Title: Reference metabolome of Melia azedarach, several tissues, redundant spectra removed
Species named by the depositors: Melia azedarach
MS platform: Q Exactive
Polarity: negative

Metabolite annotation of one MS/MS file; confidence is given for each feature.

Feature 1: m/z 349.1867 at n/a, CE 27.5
59.014/999[C2H3O2-] 71.014/74[C3H3O2-] 73.029/26 85.029/39 89.025/25 96.960/20 101.024/68[C4H5O3-] 113.025/35 161.045/39 307.177/92[C14H27O7- loss of C2H2O]
Annotation: Ion formula C16H29O8-; adduct and structure open. (p = 1.00)

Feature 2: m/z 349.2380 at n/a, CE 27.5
85.066/32[C5H9O-] 135.082/32[C9H11O-] 265.160/65[C19H21O- loss of C2H12O3] 267.175/128[C19H23O- loss of C2H10O3] 279.175/27 281.191/209 282.194/25 283.207/660[C20H27O- loss of CH6O3] 284.210/74 299.202/97[C20H27O2- loss of CH6O2] 301.218/42[C20H29O2- loss of CH4O2] 317.213/39[C20H29O3- loss of CH4O] 319.227/105 349.238/999[precursor]
Annotation: Ion formula C21H33O4-; adduct and structure open. (p = 1.00)

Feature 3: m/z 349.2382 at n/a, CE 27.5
59.014/138[C2H3O2-] 71.014/263[C3H3O2-] 73.029/106[C3H5O2-] 75.009/999[C2H3O3-] 273.223/48[C19H29O- loss of C2H4O3] 277.217/231[C18H29O2- loss of C3H4O2] 287.238/46 289.218/44[C19H29O2- loss of C2H4O2] 291.233/73[C19H31O2- loss of C2H2O2] 303.233/102[C20H31O2- loss of CH2O2] 319.228/640[C20H31O3- loss of CH2O] 320.231/61 331.228/195[C21H31O3- loss of H2O] 349.239/260[precursor]
Annotation: Ion formula C21H33O4-; adduct and structure open. (p = 1.00)

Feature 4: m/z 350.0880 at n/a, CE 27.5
57.035/26 59.014/44[C2H3O2-] 99.045/21 103.040/21 144.045/999[C9H6NO-] 145.049/49
Annotation: Likely formula C16H17NO8 ([M-H]-, ion C16H16NO8-). (p = 0.94).
Chance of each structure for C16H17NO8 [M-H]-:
- O=C(O)c1cc(OC2OC(CO)C(O)C(O)C2O)nc2ccccc12 (in silico) (7%)
- O=C(O)c1nc2ccccc2cc1OC1OC(CO)C(O)C(O)C1O (in silico) (6%)
- not listed (87%)

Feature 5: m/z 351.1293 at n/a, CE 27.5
57.034/999[C3H5O-] 59.014/762[C2H3O2-] 71.014/106[C3H3O2-] 73.029/52[C3H5O2-] 85.029/62[C4H5O2-] 99.045/701[C5H7O2-] 101.024/297[C4H5O3-] 103.040/54[C4H7O3-] 113.025/55[C5H5O3-] 125.024/188[C6H5O3-] 161.045/51[C6H9O5-] 207.087/420[C8H15O6-] 249.096/34 351.128/104[precursor]
Annotation: Likely formula C14H24O10 ([M-H]-, ion C14H23O10-). (p = 0.99).
Chance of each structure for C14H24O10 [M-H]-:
- CCOC1OC(COC(=O)CC(C)(O)CC(=O)O)C(O)C(O)C1O (26%)
- CCOC1OC(CO)C(OC(=O)CC(C)(O)CC(=O)O)C(O)C1O (5%)
- not listed (69%)

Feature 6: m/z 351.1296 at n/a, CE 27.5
57.035/60[C3H5O-] 59.014/142[C2H3O2-] 71.014/115[C3H3O2-] 73.029/281[C3H5O2-] 85.029/223[C4H5O2-] 87.045/269[C4H7O2-] 97.029/41[C5H5O2-] 103.040/999[C4H7O3-] 115.040/158[C5H7O3-] 145.051/111[C6H9O4-] 247.082/82 265.093/67[C10H17O8- loss of C4H6O2] 321.119/93 351.129/827[precursor]
Annotation: Likely formula C14H24O10 ([M-H]-, ion C14H23O10-). (p = 0.99)

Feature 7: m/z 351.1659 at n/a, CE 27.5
59.014/999[C2H3O2-] 71.014/41[C3H3O2-] 96.960/21 101.025/30 120.997/23
Annotation: Ion formula C15H27O9-; adduct and structure open. (p = 0.96)

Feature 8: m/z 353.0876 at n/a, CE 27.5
85.030/83[C4H5O2-] 93.034/32[C6H5O-] 135.045/20 161.024/20[C9H5O3-] 173.045/33 179.035/21[C9H7O4-] 191.056/999[C7H11O6-] 192.059/36
Annotation: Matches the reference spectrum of Chlorogenic Acid. Formula C16H18O9, ion [M-H]-, structure O=C(C=Cc1ccc(O)c(O)c1)OC1CC(O)(C(=O)O)CC(O)C1O. Ambiguous: 1-Caffeoylquinic acid (O=C(C=Cc1ccc(O)c(O)c1)OC1(C(=O)O)CC(O)C(O)C(O)C1) fits too.

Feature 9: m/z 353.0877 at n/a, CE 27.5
85.029/84[C4H5O2-] 93.035/29[C6H5O-] 135.045/28[C8H7O2-] 173.045/32 179.035/23 191.056/999[C7H11O6-] 192.059/39
Annotation: Neutral formula C16H18O9 ([M-H]-); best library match Chlorogenic Acid, SMILES O=C(C=Cc1ccc(O)c(O)c1)OC1CC(O)(C(=O)O)CC(O)C1O. Alternative with the same formula: 1-Caffeoylquinic acid (O=C(C=Cc1ccc(O)c(O)c1)OC1(C(=O)O)CC(O)C(O)C(O)C1).

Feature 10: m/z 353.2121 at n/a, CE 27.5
96.960/49 163.113/854[C11H15O-] 164.116/45 177.092/693[C11H13O2-] 178.095/43 353.212/999[precursor]
Annotation: Likely formula C23H30O3 ([M-H]-, ion C23H29O3-). (p = 1.00).
Chance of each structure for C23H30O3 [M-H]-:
- Cc1cc(Cc2cc(C)cc(C(C)(C)C=O)c2O)c(O)c(C(C)(C)C)c1 (in silico) (10%)
- Cc1cc(C(C)(C)C)cc(Cc2cc(C(C)(C)C)cc(C=O)c2O)c1O (9%)
- Cc1cc(Cc2cc(C=O)cc(C(C)(C)C)c2O)c(O)c(C(C)(C)C)c1 (in silico) (4%)
- bis(3-tert-butyl-2-hydroxy-5-methylphenyl)methanone, Cc1cc(C(=O)c2cc(C)cc(C(C)(C)C)c2O)c(O)c(C(C)(C)C)c1 (3%)
- not listed (74%)

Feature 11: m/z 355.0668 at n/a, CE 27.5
57.035/108 59.014/74[C2H3O2-] 71.014/61[C3H3O2-] 75.009/22[C2H3O3-] 83.014/21 84.022/22 85.029/999[C4H5O2-] 86.033/21 111.009/40[C5H3O3-] 119.050/24 129.019/80 147.030/111[C5H7O5-] 191.020/286[C6H7O7-] 209.030/420[C6H9O8-]
Annotation: [M-H]- of C15H16O10. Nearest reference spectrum Coumaroyl + C6H9O8, O=C(C=Cc1ccc(O)cc1)OC(C(=O)O)C(O)C(O)C(O)C(=O)O; the fit is partial, so an isomer is as likely.

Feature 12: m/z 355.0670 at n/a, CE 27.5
57.035/114 59.014/81[C2H3O2-] 71.014/100[C3H3O2-] 83.014/38 85.030/999[C4H5O2-] 111.009/58[C5H3O3-] 129.020/76 134.037/228 147.030/87[C5H7O5-] 149.061/70 178.027/100 191.020/370[C6H7O7-] 193.050/319 209.030/846[C6H9O8-]
Annotation: Level 3: C15H16O10 | [M-H]- | Coumaroyl + C6H9O8 or isomer | O=C(C=Cc1ccc(O)cc1)OC(C(=O)O)C(O)C(O)C(O)C(=O)O

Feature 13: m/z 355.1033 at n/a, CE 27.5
57.034/30 59.014/28 71.014/33 85.029/207[C4H5O2-] 134.037/786[C8H6O2-•] 135.041/32 137.024/51[C7H5O3-] 147.030/26 149.061/225[C9H9O2-] 178.027/235[C9H6O4-•] 191.020/72[C6H7O7-] 193.050/999[C10H9O4-] 194.054/64 209.030/155[C6H9O8-]
Annotation: [M-H]- of C16H20O9: Feruloyl Hexoside, COc1cc(C=CC(=O)OC2OC(CO)C(O)C(O)C2O)ccc1O, or an isomer much like it. (p = 0.92).
Chance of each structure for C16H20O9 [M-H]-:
- Feruloyl Hexoside, COc1cc(C=CC(=O)OC2OC(CO)C(O)C(O)C2O)ccc1O (40%)
- not listed (60%)

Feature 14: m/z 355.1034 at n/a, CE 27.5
134.037/559[C8H6O2-•] 135.041/29 137.024/67[C7H5O3-] 149.061/168[C9H9O2-] 178.027/320[C9H6O4-•] 193.050/999[C10H9O4-] 194.054/48
Annotation: [M-H]- of C16H20O9: Feruloyl Hexoside, COc1cc(C=CC(=O)OC2OC(CO)C(O)C(O)C2O)ccc1O, or an isomer much like it. (p = 0.94).
Chance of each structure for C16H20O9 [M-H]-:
- Feruloyl Hexoside, COc1cc(C=CC(=O)OC2OC(CO)C(O)C(O)C2O)ccc1O (41%)
- not listed (59%)

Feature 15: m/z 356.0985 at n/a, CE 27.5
59.014/29 106.066/999[C7H8N-] 107.070/42 108.082/65[C7H10N-] 150.056/549[C8H8NO2-] 151.060/22 164.072/101[C9H10NO2-] 192.066/68[C10H10NO3-] 194.046/307[C9H8NO4-] 236.056/52[C11H10NO5-] 296.077/37 356.098/117[precursor]
Annotation: Likely formula C15H19NO9 ([M-H]-, ion C15H18NO9-). Class: Pyridines and derivatives. (p = 0.98)

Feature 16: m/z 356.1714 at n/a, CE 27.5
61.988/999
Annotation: Ion formula C17H26NO7-; adduct and structure open. (p = 0.96)

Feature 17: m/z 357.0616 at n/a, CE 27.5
83.014/78[C4H3O2-] 121.030/999[C7H5O2-] 122.033/32 180.058/21 181.066/73[C13H9O-] 225.056/51[C14H9O3-] 313.072/90[C17H13O6- loss of CO2] 357.062/384[precursor]
Annotation: Likely formula C18H14O8 ([M-H]-, ion C18H13O8-). (p = 0.98).
Chance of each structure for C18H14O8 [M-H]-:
- 4-[2-(4-carboxybenzoyl)oxyethoxycarbonyl]benzoic acid, O=C(O)c1ccc(C(=O)OCCOC(=O)c2ccc(C(=O)O)cc2)cc1 (30%)
- 3-[2-(3-carboxybenzoyl)oxyethoxycarbonyl]benzoic acid, O=C(O)c1cccc(C(=O)OCCOC(=O)c2cccc(C(=O)O)c2)c1 (5%)
- not listed (65%)

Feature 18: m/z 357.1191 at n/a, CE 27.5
59.014/225[C2H3O2-] 71.014/45[C3H3O2-] 83.014/42[C4H3O2-] 89.024/31 123.045/650[C7H7O2-] 135.046/82[C8H7O2-] 136.053/111[C8H8O2-•] 151.076/31 153.056/834[C8H9O3-] 154.059/28 162.033/76 177.056/131[C10H9O3-] 195.066/999[C10H11O4-] 196.070/51
Annotation: Likely formula C16H22O9 ([M-H]-, ion C16H21O9-). (p = 0.92)

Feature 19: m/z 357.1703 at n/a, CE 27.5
83.014/59[C4H3O2-] 93.035/91[C6H5O-] 121.030/999[C7H5O2-] 122.033/23 123.045/20 161.060/52[C10H9O2-] 190.063/58 327.125/27 342.147/779[C20H22O5-•] 343.151/80 357.171/731[precursor]
Annotation: Likely formula C21H26O5 ([M-H]-, ion C21H25O5-). (p = 1.00).
Chance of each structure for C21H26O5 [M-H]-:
- COc1cc(CC2COCC2Cc2ccc(OC)c(OC)c2)ccc1O (31%)
- not listed (69%)

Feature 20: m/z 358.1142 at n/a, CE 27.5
59.014/40[C2H3O2-] 66.035/365[C4H4N-] 71.014/34 85.030/84[C4H5O2-] 103.040/306[C4H7O3-] 110.025/999[C5H4NO2-] 124.017/52 124.040/520[C6H6NO2-] 152.035/507[C7H6NO3-] 154.015/735[C6H4NO4-] 212.056/34 247.082/36 265.093/88 358.114/779[precursor]
Annotation: Best ion formula, uncertain: C15H20NO9-. (p = 0.84)

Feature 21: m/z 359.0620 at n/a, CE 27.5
57.034/145[C3H5O-] 59.014/110[C2H3O2-] 71.014/66[C3H3O2-] 72.993/122[C2HO3-] 85.030/999[C4H5O2-] 123.045/73[C7H7O2-] 129.020/96[C5H5O4-] 135.045/105[C8H7O2-] 147.030/145[C5H7O5-] 179.035/75[C9H7O4-] 191.020/233[C6H7O7-] 197.045/182[C9H9O5-] 209.030/124[C6H9O8-] 271.097/68
Annotation: Likely formula C14H16O11 ([M-H]-, ion C14H15O11-). (p = 0.97).
Chance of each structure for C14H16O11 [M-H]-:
- COc1cc(C(=O)OC(C(=O)O)C(O)C(O)C(O)C(=O)O)ccc1O (in silico) (19%)
- not listed (81%)

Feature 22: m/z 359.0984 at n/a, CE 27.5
59.014/47[C2H3O2-] 71.014/28[C3H3O2-] 120.997/37 132.030/52 138.032/62 151.040/82[C8H7O3-] 152.048/219[C8H8O3-•] 153.056/225[C8H9O3-] 178.027/365 179.032/26 196.038/860[C9H8O5-•] 197.043/67 341.088/34 359.098/999[precursor]
Annotation: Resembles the [M-H]- spectrum of gentisic acid 5-O-beta-glucoside (O=C(O)c1cc(OC2OC(CO)C(O)C(O)C2O)ccc1O, m/z 315.0722); the precursor differs by +C2H4O. That gives C15H20O10 ([M-H]-). The link is tentative.

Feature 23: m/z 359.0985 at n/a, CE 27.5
95.014/22 123.009/365 138.032/465[C7H6O3-•] 153.056/176[C8H9O3-] 166.999/111 182.022/334[C8H6O5-•] 197.045/999[C9H9O5-] 198.049/48 359.099/49[precursor]
Annotation: Likely formula C15H20O10 ([M-H]-, ion C15H19O10-). (p = 0.99)

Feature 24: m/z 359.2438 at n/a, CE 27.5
59.014/33 71.014/24 109.066/25 207.102/33 223.207/776[C15H27O-] 224.210/64 241.216/20 267.196/694[C16H27O3- loss of C3H8O3] 268.199/60 285.207/999[C16H29O4- loss of C3H6O2] 286.210/97 359.244/599[precursor]
Annotation: Ion formula C19H35O6-; adduct and structure open. (p = 1.00)

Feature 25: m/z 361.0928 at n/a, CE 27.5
72.993/156[C2HO3-] 193.066/65[C14H9O-] 207.081/98[C15H11O-] 219.082/127[C16H11O-] 225.092/101[C15H13O2-] 235.076/71[C16H11O2-] 237.092/313[C16H13O2-] 253.087/306[C16H13O3-] 281.082/201[C17H13O4- loss of CH4O4] 297.077/70[C17H13O5- loss of CH2O2 + H2O] 299.092/64 315.087/606[C17H15O6- loss of CH2O2] 343.082/400 361.092/999[precursor]
Annotation: Ion formula C18H17O8-; adduct and structure open. (p = 1.00)

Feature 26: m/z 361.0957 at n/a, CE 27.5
59.014/30 96.960/999[HO4S-] 139.077/24 148.040/23 237.150/30 255.113/30 343.092/24 361.096/587[precursor]
Annotation: Likely formula C15H22O8S ([M-H]-, ion C15H21O8S-). (p = 0.92)

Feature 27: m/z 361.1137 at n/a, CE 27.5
59.014/332[C2H3O2-] 60.993/115[CHO3-] 71.014/192[C3H3O2-] 88.988/999[C2HO4-] 89.025/213[C3H5O3-] 101.024/113[C4H5O3-] 113.024/109[C5H5O3-] 119.050/94[C8H7O-] 122.037/177[C7H6O2-•] 137.061/830[C8H9O2-] 163.040/88[C9H7O3-] 181.051/157[C9H9O4-] 271.118/217[C13H19O6- loss of C2H2O4] 361.111/88[precursor]
Annotation: Ion formula C15H21O10-; adduct and structure open. (p = 1.00)

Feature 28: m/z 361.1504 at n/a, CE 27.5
59.014/349[C2H3O2-] 71.014/204[C3H3O2-] 85.029/327[C4H5O2-] 89.024/128[C3H5O3-] 95.050/80[C6H7O-] 101.024/131[C4H5O3-] 103.040/567[C4H7O3-] 113.025/74[C5H5O3-] 113.061/196[C6H9O2-] 127.076/140[C7H11O2-] 137.061/167[C8H9O2-] 155.071/100[C8H11O3-] 265.093/791[C10H17O8- loss of C6H8O] 361.150/999[precursor]
Annotation: Likely formula C16H26O9 ([M-H]-, ion C16H25O9-). (p = 0.98)

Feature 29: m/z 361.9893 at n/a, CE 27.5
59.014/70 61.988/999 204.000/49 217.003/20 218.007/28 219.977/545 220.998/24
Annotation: Unknown.

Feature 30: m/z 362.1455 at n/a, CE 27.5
59.014/999[C2H3O2-] 61.988/146 71.014/519[C3H3O2-] 85.030/134[C4H5O2-] 87.009/115[C3H3O3-] 89.024/606[C3H5O3-] 101.024/207[C4H5O3-] 113.024/396[C5H5O3-] 119.035/243[C4H7O4-] 122.061/87[C7H8NO-] 143.035/54[C6H7O4-] 161.046/168[C6H9O5-] 179.056/456[C6H11O6-] 194.082/60
Annotation: Ion formula C15H24NO9-; adduct and structure open. (p = 0.96)
